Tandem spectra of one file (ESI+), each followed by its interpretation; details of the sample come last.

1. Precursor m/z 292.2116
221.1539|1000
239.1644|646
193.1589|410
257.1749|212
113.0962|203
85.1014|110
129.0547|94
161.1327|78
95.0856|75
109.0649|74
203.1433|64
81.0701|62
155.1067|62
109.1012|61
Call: Likely formula C14H26O5 ([M+NH4]+, ion C14H30NO5+). (p = 0.99). Eluted at 6.5 min.
Peaks: 257.1749: C14H25O4+ (loss of H2O + NH3); 239.1644: C14H23O3+ (loss of 2 H2O + NH3); 221.1539: C14H21O2+ (loss of H9NO3); 203.1433: C14H19O+ (loss of H11NO4); 193.1589: C13H21O+ (loss of CH9NO4); 161.1327: C12H17+ (loss of C2H13NO5); 155.1067: C9H15O2+ (loss of C5H15NO3); 129.0547: C6H9O3+ (loss of C8H21NO2); 113.0962: C7H13O+ (loss of C7H17NO4); 109.1012: C8H13+ (loss of C6H17NO5); 109.0649: C7H9O+ (loss of C7H21NO4); 95.0856: C7H11+ (loss of C7H19NO5); 85.1014: C6H13+; 81.0701: C6H9+

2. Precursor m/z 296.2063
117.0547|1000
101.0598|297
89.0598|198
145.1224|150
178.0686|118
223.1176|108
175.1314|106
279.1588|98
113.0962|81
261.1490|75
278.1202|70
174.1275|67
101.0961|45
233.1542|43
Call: Likely formula C13H26O6 ([M+NH4]+, ion C13H30NO6+). (p = 0.90). Eluted at 7.2 min.
Chance of each structure for C13H26O6 [M+NH4]+: methyl 2-[2-[2-(2-butoxyethoxy)ethoxy]ethoxy]acetate, CCCCOCCOCCOCCOCC(=O)OC (0.44); 3-[2-[2-(2-butoxyethoxy)ethoxy]ethoxy]propanoic acid, CCCCOCCOCCOCCOCCC(=O)O (0.03); none of these (0.53)
Peaks: 223.1176: C9H19O6+ (loss of C4H11N); 145.1224: C8H17O2+ (loss of C5H13NO4); 117.0547: C5H9O3+ (loss of C8H21NO3); 113.0962: C7H13O+ (loss of C6H17NO5); 101.0961: C6H13O+ (loss of C7H17NO5); 101.0598: C5H9O2+ (loss of C8H21NO4); 89.0598: C4H9O2+

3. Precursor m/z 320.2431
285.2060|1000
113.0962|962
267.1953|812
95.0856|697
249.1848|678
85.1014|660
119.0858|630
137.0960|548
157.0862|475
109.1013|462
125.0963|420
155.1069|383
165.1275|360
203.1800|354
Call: Likely formula C16H30O5 ([M+NH4]+, ion C16H34NO5+). (p = 0.98). Eluted at 7.0 min.
Peaks: 285.2060: C16H29O4+ (loss of H2O + NH3); 267.1953: C16H27O3+ (loss of 2 H2O + NH3); 249.1848: C16H25O2+ (loss of H9NO3); 203.1800: C15H23+ (loss of CH11NO5); 165.1275: C11H17O+ (loss of C5H17NO4); 157.0862: C8H13O3+ (loss of C8H21NO2); 155.1069: C9H15O2+ (loss of C7H19NO3); 137.0960: C9H13O+ (loss of C7H21NO4); 125.0963: C8H13O+ (loss of C8H21NO4); 119.0858: C9H11+; 113.0962: C7H13O+; 109.1013: C8H13+; 95.0856: C7H11+; 85.1014: C6H13+

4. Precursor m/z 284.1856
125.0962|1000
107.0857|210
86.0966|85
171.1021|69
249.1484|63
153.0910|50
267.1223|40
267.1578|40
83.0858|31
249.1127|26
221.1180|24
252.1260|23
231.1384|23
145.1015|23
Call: Composition C15H26NO4+; not identified further. (p = 0.99). Eluted at 6.4 min.
Peaks: 249.1484: C15H21O3+ (loss of H2O + NH3); 171.1021: C9H15O3+ (loss of C6H11NO); 153.0910: C9H13O2+ (loss of C6H13NO2); 125.0962: C8H13O+ (loss of C7H13NO3); 107.0857: C8H11+ (loss of C7H15NO4); 86.0966: C5H12N+ (loss of C10H14O4)

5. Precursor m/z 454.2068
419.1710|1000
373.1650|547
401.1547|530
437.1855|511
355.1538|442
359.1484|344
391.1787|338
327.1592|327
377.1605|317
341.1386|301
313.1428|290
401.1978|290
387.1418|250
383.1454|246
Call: Likely formula C22H28O9 ([M+NH4]+, ion C22H32NO9+). (p = 0.95). Eluted at 5.9 min.
Peaks: 419.1710: C22H27O8+ (loss of H2O + NH3); 377.1605: C20H25O7+ (loss of C2H7NO2); 373.1650: C21H25O6+ (loss of CH7NO3); 359.1484: C20H23O6+ (loss of C2H9NO3); 355.1538: C21H23O5+ (loss of CH9NO4); 341.1386: C20H21O5+ (loss of C2H11NO4); 327.1592: C20H23O4+ (loss of C2H9NO5); 313.1428: C19H21O4+ (loss of C3H11NO5)

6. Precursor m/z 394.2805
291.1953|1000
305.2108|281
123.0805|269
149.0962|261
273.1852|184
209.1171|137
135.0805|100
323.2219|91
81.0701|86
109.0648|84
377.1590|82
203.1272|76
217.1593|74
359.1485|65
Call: Composition C19H40NO7+; not identified further. This ion alone may not settle the call. (p = 0.90). Eluted at 6.7 min.
Peaks: 323.2219: C19H31O4+ (loss of H9NO3); 305.2108: C19H29O3+ (loss of H11NO4); 291.1953: C18H27O3+ (loss of CH13NO4); 209.1171: C12H17O3+ (loss of C7H23NO4); 203.1272: C10H19O4+ (loss of C9H21NO3); 149.0962: C10H13O+; 135.0805: C9H11O+; 123.0805: C8H11O+; 109.0648: C7H9O+; 81.0701: C6H9+

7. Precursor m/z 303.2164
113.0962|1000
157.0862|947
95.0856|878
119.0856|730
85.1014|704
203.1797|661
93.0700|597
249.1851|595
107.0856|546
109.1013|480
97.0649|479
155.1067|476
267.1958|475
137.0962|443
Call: Likely formula C16H30O5 ([M+H]+, ion C16H31O5+). (p = 0.94). Eluted at 7.0 min.
Peaks: 267.1958: C16H27O3+ (loss of 2 H2O); 249.1851: C16H25O2+ (loss of 3 H2O); 203.1797: C15H23+ (loss of CH8O5); 157.0862: C8H13O3+ (loss of C8H18O2); 155.1067: C9H15O2+ (loss of C7H16O3); 137.0962: C9H13O+ (loss of C7H18O4); 119.0856: C9H11+ (loss of C7H20O5); 113.0962: C7H13O+ (loss of C9H18O4); 109.1013: C8H13+ (loss of C8H18O5); 107.0856: C8H11+ (loss of C8H20O5); 97.0649: C6H9O+; 95.0856: C7H11+; 93.0700: C7H9+; 85.1014: C6H13+

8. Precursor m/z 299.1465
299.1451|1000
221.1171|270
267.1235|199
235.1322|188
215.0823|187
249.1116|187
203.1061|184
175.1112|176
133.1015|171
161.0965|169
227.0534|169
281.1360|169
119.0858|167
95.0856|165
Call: Likely formula C13H24O6 ([M+Na]+, ion C13H24NaO6+). This ion alone may not settle the call. (p = 0.93). Eluted at 6.4 min.
Peaks: 299.1451: precursor; 281.1360: C13H22NaO5+ (loss of H2O); 227.0534: C8H12NaO6+ (loss of C5H12); 221.1171: C13H17O3+ (loss of H7NaO3); 203.1061: C13H15O2+ (loss of H9NaO4); 175.1112: C12H15O+ (loss of CH9NaO5); 161.0965: C11H13O+ (loss of C2H11NaO5); 133.1015: C10H13+ (loss of C3H11NaO6); 119.0858: C9H11+ (loss of C4H13NaO6); 95.0856: C7H11+

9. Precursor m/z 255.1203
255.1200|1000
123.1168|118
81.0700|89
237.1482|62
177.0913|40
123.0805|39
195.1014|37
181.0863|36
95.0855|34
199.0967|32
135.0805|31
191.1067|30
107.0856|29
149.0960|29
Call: Composition C11H20NaO5+; not identified further. This ion alone may not settle the call. (p = 0.91). Eluted at 6.0 min.
Peaks: 255.1200: precursor; 199.0967: C10H15O4+ (loss of CH5NaO); 195.1014: C11H15O3+ (loss of H5NaO2); 181.0863: C10H13O3+ (loss of CH7NaO2); 177.0913: C11H13O2+ (loss of H7NaO3); 149.0960: C10H13O+ (loss of CH7NaO4); 135.0805: C9H11O+ (loss of C2H9NaO4); 123.1168: C9H15+ (loss of C2H5NaO5); 123.0805: C8H11O+ (loss of C3H9NaO4); 107.0856: C8H11+ (loss of C3H9NaO5); 95.0855: C7H11+ (loss of C4H9NaO5); 81.0700: C6H9+ (loss of C5H11NaO5)

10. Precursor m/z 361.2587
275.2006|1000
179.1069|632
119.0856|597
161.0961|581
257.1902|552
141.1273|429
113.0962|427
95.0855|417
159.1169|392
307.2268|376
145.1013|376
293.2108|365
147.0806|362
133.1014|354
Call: Likely formula C19H36O6 ([M+H]+, ion C19H37O6+). Class: Fatty Acyls. (p = 0.97). Eluted at 7.3 min.
Peaks: 307.2268: C19H31O3+ (loss of 3 H2O); 293.2108: C18H29O3+ (loss of CH8O3); 275.2006: C18H27O2+ (loss of CH10O4); 257.1902: C18H25O+ (loss of CH12O5); 179.1069: C11H15O2+ (loss of C8H22O4); 161.0961: C11H13O+; 159.1169: C12H15+; 147.0806: C10H11O+; 145.1013: C11H13+; 141.1273: C9H17O+; 133.1014: C10H13+; 119.0856: C9H11+; 113.0962: C7H13O+; 95.0855: C7H11+

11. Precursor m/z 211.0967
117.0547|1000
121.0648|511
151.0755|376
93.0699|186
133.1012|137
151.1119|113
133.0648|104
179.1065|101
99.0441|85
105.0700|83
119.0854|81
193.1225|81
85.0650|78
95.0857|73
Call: Composition C11H15O4+; not identified further. Class: Phenol ethers. (p = 1.00). Eluted at 7.6 min.
Peaks: 151.0755: C9H11O2+ (loss of C2H4O2); 133.1012: C10H13+ (loss of CH2O4); 133.0648: C9H9O+ (loss of C2H6O3); 121.0648: C8H9O+ (loss of C3H6O3); 119.0854: C9H11+ (loss of C2H4O4); 117.0547: C5H9O3+ (loss of C6H6O); 105.0700: C8H9+ (loss of C3H6O4); 99.0441: C5H7O2+ (loss of C6H8O2); 95.0857: C7H11+ (loss of C4H4O4); 93.0699: C7H9+ (loss of C4H6O4); 85.0650: C5H9O+ (loss of C6H6O3)

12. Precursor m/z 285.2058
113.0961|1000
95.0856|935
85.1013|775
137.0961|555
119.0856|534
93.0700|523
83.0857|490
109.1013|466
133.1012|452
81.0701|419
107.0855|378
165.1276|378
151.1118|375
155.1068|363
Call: Composition C16H29O4+; not identified further. (p = 1.00). Eluted at 7.7 min.
Peaks: 165.1276: C11H17O+ (loss of C5H12O3); 155.1068: C9H15O2+ (loss of C7H14O2); 151.1118: C10H15O+ (loss of C6H14O3); 137.0961: C9H13O+ (loss of C7H16O3); 133.1012: C10H13+ (loss of C6H16O4); 119.0856: C9H11+ (loss of C7H18O4); 113.0961: C7H13O+ (loss of C9H16O3); 109.1013: C8H13+ (loss of C8H16O4); 107.0855: C8H11+ (loss of C8H18O4); 95.0856: C7H11+ (loss of C9H18O4); 93.0700: C7H9+ (loss of C9H20O4); 85.1013: C6H13+; 83.0857: C6H11+; 81.0701: C6H9+

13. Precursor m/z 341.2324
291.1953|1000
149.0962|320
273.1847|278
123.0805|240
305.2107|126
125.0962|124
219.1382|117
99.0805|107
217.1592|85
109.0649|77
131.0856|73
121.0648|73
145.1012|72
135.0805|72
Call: Likely formula C19H32O5 ([M+H]+, ion C19H33O5+). (p = 0.97). Eluted at 7.5 min.
Peaks: 305.2107: C19H29O3+ (loss of 2 H2O); 291.1953: C18H27O3+ (loss of CH6O2); 273.1847: C18H25O2+ (loss of CH8O3); 149.0962: C10H13O+ (loss of C9H20O4); 145.1012: C11H13+ (loss of C8H20O5); 135.0805: C9H11O+; 131.0856: C10H11+; 125.0962: C8H13O+; 123.0805: C8H11O+; 121.0648: C8H9O+; 109.0649: C7H9O+; 99.0805: C6H11O+

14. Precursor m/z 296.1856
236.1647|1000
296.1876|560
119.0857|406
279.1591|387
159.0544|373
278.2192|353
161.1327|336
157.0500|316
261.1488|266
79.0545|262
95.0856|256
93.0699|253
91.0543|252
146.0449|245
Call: Composition C16H26NO4+; not identified further. (p = 0.95). Eluted at 6.8 min.
Peaks: 296.1876: precursor; 279.1591: C16H23O4+ (loss of NH3); 261.1488: C16H21O3+ (loss of H2O + NH3); 236.1647: C14H22NO2+ (loss of C2H4O2); 161.1327: C12H17+ (loss of C4H9NO4); 157.0500: C7H9O4+ (loss of C9H17N); 146.0449: C5H8NO4+ (loss of C11H18); 119.0857: C9H11+ (loss of C7H15NO4); 95.0856: C7H11+; 93.0699: C7H9+; 91.0543: C7H7+; 79.0545: C6H7+

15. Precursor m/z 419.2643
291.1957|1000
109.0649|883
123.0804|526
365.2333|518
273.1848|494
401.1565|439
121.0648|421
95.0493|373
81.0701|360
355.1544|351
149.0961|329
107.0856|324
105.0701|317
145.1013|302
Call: Likely formula C21H38O8 ([M+H]+, ion C21H39O8+). (p = 0.93). Eluted at 5.9 min.
Peaks: 365.2333: C21H33O5+ (loss of 3 H2O); 291.1957: C18H27O3+ (loss of C3H12O5); 273.1848: C18H25O2+ (loss of C3H14O6); 149.0961: C10H13O+; 145.1013: C11H13+; 123.0804: C8H11O+; 121.0648: C8H9O+; 109.0649: C7H9O+; 107.0856: C8H11+; 105.0701: C8H9+; 95.0493: C6H7O+; 81.0701: C6H9+

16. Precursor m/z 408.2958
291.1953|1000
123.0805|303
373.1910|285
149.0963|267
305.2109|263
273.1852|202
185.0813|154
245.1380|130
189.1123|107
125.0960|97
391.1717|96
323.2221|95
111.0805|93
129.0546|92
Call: Likely formula C20H38O7 ([M+NH4]+, ion C20H42NO7+). (p = 0.94). Eluted at 7.3 min.
Peaks: 323.2221: C19H31O4+ (loss of CH11NO3); 305.2109: C19H29O3+ (loss of CH13NO4); 291.1953: C18H27O3+ (loss of C2H15NO4); 189.1123: C9H17O4+; 185.0813: C9H13O4+; 149.0963: C10H13O+; 129.0546: C6H9O3+; 125.0960: C8H13O+; 123.0805: C8H11O+; 111.0805: C7H11O+

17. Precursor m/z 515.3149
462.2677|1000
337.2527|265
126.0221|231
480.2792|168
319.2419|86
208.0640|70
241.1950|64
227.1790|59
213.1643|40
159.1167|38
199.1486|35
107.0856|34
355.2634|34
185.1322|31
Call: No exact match. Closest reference: Taurochenodeoxycholic acid, CC(CCC(=O)NCCS(=O)(=O)O)C1CCC2C3C(O)CC4CC(O)CCC4(C)C3CCC12C ([M+NH4]+ 517.3306), shifted by -2.0157 (-H2). 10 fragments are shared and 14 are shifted. That gives C26H43NO6S ([M+NH4]+). Most simply two fewer hydrogens (one more ring or double bond), position undetermined. Treat the relationship as a lead only. Eluted at 7.8 min.
Peaks: 480.2792: C26H42NO5S+ (loss of H2O + NH3); 462.2677: C26H40NO4S+ (loss of 2 H2O + NH3); 241.1950: C18H25+; 213.1643: C16H21+; 208.0640: C7H14NO4S+; 199.1486: C15H19+; 185.1322: C14H17+; 159.1167: C12H15+; 126.0221: C2H8NO3S+; 107.0856: C8H11+

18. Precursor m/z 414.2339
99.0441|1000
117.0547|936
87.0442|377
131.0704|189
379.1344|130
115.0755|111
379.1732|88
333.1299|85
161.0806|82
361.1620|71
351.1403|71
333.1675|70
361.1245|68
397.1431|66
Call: Likely formula C17H32O10 ([M+NH4]+, ion C17H36NO10+). (p = 0.93). Eluted at 5.4 min.
Chance of each structure for C17H32O10 [M+NH4]+: COC(=O)CCOCCOCCOCCOCCOCCOCCC(=O)O (0.22); COC(=O)CCOCCOCCOCCOCCOCCOCC(=O)OC (0.10); none of these (0.68)
Peaks: 161.0806: C7H13O4+; 131.0704: C6H11O3+; 117.0547: C5H9O3+; 115.0755: C6H11O2+; 99.0441: C5H7O2+; 87.0442: C4H7O2+

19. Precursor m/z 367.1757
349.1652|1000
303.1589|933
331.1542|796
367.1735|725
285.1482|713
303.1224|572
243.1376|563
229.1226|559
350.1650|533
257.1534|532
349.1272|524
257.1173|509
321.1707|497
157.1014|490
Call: Composition C19H27O7+; not identified further. (p = 1.00). Eluted at 5.8 min.
Peaks: 367.1735: precursor; 349.1652: C19H25O6+ (loss of H2O); 331.1542: C19H23O5+ (loss of 2 H2O); 321.1707: C18H25O5+ (loss of CH2O2); 303.1589: C18H23O4+ (loss of CH2O2 + H2O); 303.1224: C17H19O5+ (loss of C2H8O2); 285.1482: C18H21O3+ (loss of CH6O4); 257.1534: C17H21O2+ (loss of C2H6O5); 257.1173: C16H17O3+ (loss of C3H10O4); 243.1376: C16H19O2+ (loss of C3H8O5); 229.1226: C15H17O2+ (loss of C4H10O5); 157.1014: C12H13+

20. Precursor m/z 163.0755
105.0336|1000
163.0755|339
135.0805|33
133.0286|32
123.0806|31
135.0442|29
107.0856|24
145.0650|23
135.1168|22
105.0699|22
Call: Composition C10H11O2+; not identified further. (p = 1.00). Eluted at 7.4 min.
Peaks: 163.0755: precursor; 105.0336: C7H5O+ (loss of C3H6O)

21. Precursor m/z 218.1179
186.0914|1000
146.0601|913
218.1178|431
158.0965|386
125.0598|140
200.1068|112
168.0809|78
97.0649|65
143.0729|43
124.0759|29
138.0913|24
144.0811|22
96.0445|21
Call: Likely formula C13H15NO2 ([M+H]+, ion C13H16NO2+). (p = 0.77). Eluted at 7.7 min.
Peaks: 218.1178: precursor; 200.1068: C13H14NO+ (loss of H2O); 186.0914: C12H12NO+ (loss of CH4O); 168.0809: C12H10N+ (loss of CH6O2); 158.0965: C11H12N+ (loss of C2H4O2); 146.0601: C9H8NO+ (loss of C4H8O); 125.0598: C7H9O2+ (loss of C6H7N); 97.0649: C6H9O+ (loss of C7H7NO)

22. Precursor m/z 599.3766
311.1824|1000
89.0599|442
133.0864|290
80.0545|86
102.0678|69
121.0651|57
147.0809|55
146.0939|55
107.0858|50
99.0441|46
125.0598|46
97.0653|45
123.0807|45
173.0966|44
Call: Likely formula C15H28O5 ([2M+Na]+, ion C30H56NaO10+). This ion alone may not settle the call. (p = 0.93). Eluted at 7.2 min.
Peaks: 311.1824: C15H28NaO5+; 173.0966: C12H13O+; 147.0809: C10H11O+; 133.0864: C6H13O3+; 125.0598: C7H9O2+; 123.0807: C8H11O+; 121.0651: C8H9O+; 107.0858: C8H11+; 99.0441: C5H7O2+; 97.0653: C6H9O+; 89.0599: C4H9O2+

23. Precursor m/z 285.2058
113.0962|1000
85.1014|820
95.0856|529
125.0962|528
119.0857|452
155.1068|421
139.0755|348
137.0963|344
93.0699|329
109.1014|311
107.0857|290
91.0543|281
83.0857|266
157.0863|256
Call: Composition C16H29O4+; not identified further. (p = 1.00). Eluted at 7.0 min.
Peaks: 157.0863: C8H13O3+ (loss of C8H16O); 155.1068: C9H15O2+ (loss of C7H14O2); 139.0755: C8H11O2+ (loss of C8H18O2); 137.0963: C9H13O+ (loss of C7H16O3); 125.0962: C8H13O+ (loss of C8H16O3); 119.0857: C9H11+ (loss of C7H18O4); 113.0962: C7H13O+ (loss of C9H16O3); 109.1014: C8H13+ (loss of C8H16O4); 107.0857: C8H11+ (loss of C8H18O4); 95.0856: C7H11+ (loss of C9H18O4); 93.0699: C7H9+ (loss of C9H20O4); 91.0543: C7H7+ (loss of C9H22O4); 85.1014: C6H13+; 83.0857: C6H11+

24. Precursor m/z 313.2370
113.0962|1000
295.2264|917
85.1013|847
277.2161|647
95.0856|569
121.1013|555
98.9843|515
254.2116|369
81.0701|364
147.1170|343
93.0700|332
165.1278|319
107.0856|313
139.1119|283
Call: Composition C18H33O4+; not identified further. (p = 0.99). Eluted at 6.8 min.
Peaks: 295.2264: C18H31O3+ (loss of H2O); 277.2161: C18H29O2+ (loss of 2 H2O); 165.1278: C11H17O+ (loss of C7H16O3); 147.1170: C11H15+ (loss of C7H18O4); 139.1119: C9H15O+ (loss of C9H18O3); 121.1013: C9H13+ (loss of C9H20O4); 113.0962: C7H13O+; 107.0856: C8H11+; 95.0856: C7H11+; 93.0700: C7H9+; 85.1013: C6H13+; 81.0701: C6H9+

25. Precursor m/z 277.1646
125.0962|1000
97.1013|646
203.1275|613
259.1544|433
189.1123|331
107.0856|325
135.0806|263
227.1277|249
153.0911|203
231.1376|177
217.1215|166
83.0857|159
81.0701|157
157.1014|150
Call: Likely formula C13H24O6 ([M+H]+, ion C13H25O6+). (p = 0.97). Eluted at 6.4 min.
Chance of each structure for C13H24O6 [M+H]+: 9-O-(2,3-dihydroxypropyl) 1-O-methyl nonanedioate, COC(=O)CCCCCCCC(=O)OCC(O)CO (in silico) (0.07); none of these (0.93)
Peaks: 259.1544: C13H23O5+ (loss of H2O); 227.1277: C12H19O4+ (loss of CH6O2); 203.1275: C10H19O4+ (loss of C3H6O2); 189.1123: C9H17O4+ (loss of C4H8O2); 157.1014: C12H13+ (loss of CH12O6); 135.0806: C9H11O+ (loss of C4H14O5); 125.0962: C8H13O+ (loss of C5H12O5); 107.0856: C8H11+ (loss of C5H14O6); 97.1013: C7H13+ (loss of C6H12O6); 83.0857: C6H11+ (loss of C7H14O6); 81.0701: C6H9+ (loss of C7H16O6)

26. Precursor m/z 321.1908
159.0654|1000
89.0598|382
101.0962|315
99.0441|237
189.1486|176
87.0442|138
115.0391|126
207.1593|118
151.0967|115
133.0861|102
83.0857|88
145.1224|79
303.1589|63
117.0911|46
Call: Likely formula C15H28O7 ([M+H]+, ion C15H29O7+). (p = 0.98). Eluted at 7.1 min.
Peaks: 207.1593: C10H23O4+ (loss of C5H6O3); 189.1486: C10H21O3+ (loss of C5H8O4); 159.0654: C7H11O4+ (loss of C8H18O3); 151.0967: C6H15O4+ (loss of C9H14O3); 145.1224: C8H17O2+ (loss of C7H12O5); 133.0861: C6H13O3+ (loss of C9H16O4); 117.0911: C6H13O2+; 115.0391: C5H7O3+; 101.0962: C6H13O+; 99.0441: C5H7O2+; 89.0598: C4H9O2+; 87.0442: C4H7O2+; 83.0857: C6H11+

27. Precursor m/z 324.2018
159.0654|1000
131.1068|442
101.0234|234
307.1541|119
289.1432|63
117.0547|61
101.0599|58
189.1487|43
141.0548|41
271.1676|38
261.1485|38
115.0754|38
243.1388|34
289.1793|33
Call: Likely formula C14H26O7 ([M+NH4]+, ion C14H30NO7+). (p = 0.96). Eluted at 6.1 min.
Peaks: 189.1487: C10H21O3+ (loss of C4H9NO4); 159.0654: C7H11O4+ (loss of C7H19NO3); 141.0548: C7H9O3+ (loss of C7H21NO4); 131.1068: C7H15O2+ (loss of C7H15NO5); 117.0547: C5H9O3+; 101.0599: C5H9O2+; 101.0234: C4H5O3+

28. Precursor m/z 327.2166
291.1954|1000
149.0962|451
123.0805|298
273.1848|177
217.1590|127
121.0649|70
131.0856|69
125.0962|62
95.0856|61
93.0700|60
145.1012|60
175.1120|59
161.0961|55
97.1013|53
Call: Likely formula C18H30O5 ([M+H]+, ion C18H31O5+). (p = 0.87). Eluted at 6.5 min.
Peaks: 291.1954: C18H27O3+ (loss of 2 H2O); 273.1848: C18H25O2+ (loss of 3 H2O); 217.1590: C15H21O+ (loss of C3H10O4); 175.1120: C12H15O+ (loss of C6H16O4); 161.0961: C11H13O+ (loss of C7H18O4); 149.0962: C10H13O+ (loss of C8H18O4); 145.1012: C11H13+ (loss of C7H18O5); 131.0856: C10H11+ (loss of C8H20O5); 125.0962: C8H13O+; 123.0805: C8H11O+; 121.0649: C8H9O+; 97.1013: C7H13+; 95.0856: C7H11+; 93.0700: C7H9+

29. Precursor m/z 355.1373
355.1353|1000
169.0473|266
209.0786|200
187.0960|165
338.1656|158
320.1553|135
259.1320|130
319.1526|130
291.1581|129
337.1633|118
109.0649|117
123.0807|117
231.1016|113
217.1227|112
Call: Likely formula C15H24O8 ([M+Na]+, ion C15H24NaO8+). (p = 0.95). Eluted at 6.2 min.
Chance of each structure for C15H24O8 [M+Na]+: 6-[2-(5-carboxypentanoyloxy)propoxy]-6-oxohexanoic acid, CC(COC(=O)CCCCC(=O)O)OC(=O)CCCCC(=O)O (0.33); 6-[3-(5-carboxypentanoyloxy)propoxy]-6-oxohexanoic acid, O=C(O)CCCCC(=O)OCCCOC(=O)CCCCC(=O)O (0.05); none of these (0.62)
Peaks: 355.1353: precursor; 231.1016: C14H15O3+ (loss of CH9NaO5); 217.1227: C14H17O2+ (loss of CH7NaO6); 209.0786: C9H14NaO4+ (loss of C6H10O4); 187.0960: C9H15O4+ (loss of C6H9NaO4); 169.0473: C6H10NaO4+ (loss of C9H14O4); 123.0807: C8H11O+; 109.0649: C7H9O+

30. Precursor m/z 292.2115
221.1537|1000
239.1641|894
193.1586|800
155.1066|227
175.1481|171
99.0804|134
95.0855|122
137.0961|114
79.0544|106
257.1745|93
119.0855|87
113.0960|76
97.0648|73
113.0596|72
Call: Likely formula C14H26O5 ([M+NH4]+, ion C14H30NO5+). (p = 0.99). Eluted at 6.0 min.
Peaks: 257.1745: C14H25O4+ (loss of H2O + NH3); 239.1641: C14H23O3+ (loss of 2 H2O + NH3); 221.1537: C14H21O2+ (loss of H9NO3); 193.1586: C13H21O+ (loss of CH9NO4); 175.1481: C13H19+ (loss of CH11NO5); 155.1066: C9H15O2+ (loss of C5H15NO3); 137.0961: C9H13O+ (loss of C5H17NO4); 119.0855: C9H11+ (loss of C5H19NO5); 113.0960: C7H13O+ (loss of C7H17NO4); 113.0596: C6H9O2+ (loss of C8H21NO3); 99.0804: C6H11O+ (loss of C8H19NO4); 97.0648: C6H9O+ (loss of C8H21NO4); 95.0855: C7H11+ (loss of C7H19NO5); 79.0544: C6H7+

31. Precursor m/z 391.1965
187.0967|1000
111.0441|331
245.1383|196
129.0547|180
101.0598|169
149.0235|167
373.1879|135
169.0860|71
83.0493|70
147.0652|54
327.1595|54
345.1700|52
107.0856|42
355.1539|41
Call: Composition C18H31O9+; not identified further. (p = 0.99). Eluted at 6.7 min.
Peaks: 245.1383: C12H21O5+ (loss of C6H10O4); 187.0967: C9H15O4+; 169.0860: C9H13O3+; 149.0235: C8H5O3+; 147.0652: C6H11O4+; 129.0547: C6H9O3+; 111.0441: C6H7O2+; 107.0856: C8H11+; 101.0598: C5H9O2+; 83.0493: C5H7O+

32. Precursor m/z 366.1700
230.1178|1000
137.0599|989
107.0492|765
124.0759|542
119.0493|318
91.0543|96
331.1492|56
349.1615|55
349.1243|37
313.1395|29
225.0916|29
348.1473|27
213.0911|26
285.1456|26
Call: Composition C22H24NO4+; not identified further. (p = 0.98). Eluted at 5.4 min.
Peaks: 230.1178: C14H16NO2+ (loss of C8H8O2); 137.0599: C8H9O2+; 124.0759: C7H10NO+; 119.0493: C8H7O+; 107.0492: C7H7O+; 91.0543: C7H7+

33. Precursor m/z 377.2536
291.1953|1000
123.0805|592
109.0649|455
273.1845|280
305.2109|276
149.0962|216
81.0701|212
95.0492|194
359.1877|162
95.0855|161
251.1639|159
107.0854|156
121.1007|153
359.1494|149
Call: Likely formula C19H36O7 ([M+H]+, ion C19H37O7+). (p = 0.97). Eluted at 6.7 min.
Peaks: 305.2109: C19H29O3+ (loss of H8O4); 291.1953: C18H27O3+ (loss of CH10O4); 273.1845: C18H25O2+ (loss of CH12O5); 149.0962: C10H13O+; 123.0805: C8H11O+; 121.1007: C9H13+; 109.0649: C7H9O+; 107.0854: C8H11+; 95.0855: C7H11+; 95.0492: C6H7O+; 81.0701: C6H9+

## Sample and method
Source given for the study: environmental samples
Mass spectrometer: Q Exactive
Study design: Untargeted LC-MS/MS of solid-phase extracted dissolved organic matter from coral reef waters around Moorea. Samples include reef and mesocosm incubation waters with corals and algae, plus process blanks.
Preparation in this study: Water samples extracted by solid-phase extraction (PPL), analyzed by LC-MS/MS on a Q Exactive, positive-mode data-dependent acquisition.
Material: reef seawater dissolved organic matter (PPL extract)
Setting: coral reef, Moorea
Extract: solid-phase extraction (PPL)
Data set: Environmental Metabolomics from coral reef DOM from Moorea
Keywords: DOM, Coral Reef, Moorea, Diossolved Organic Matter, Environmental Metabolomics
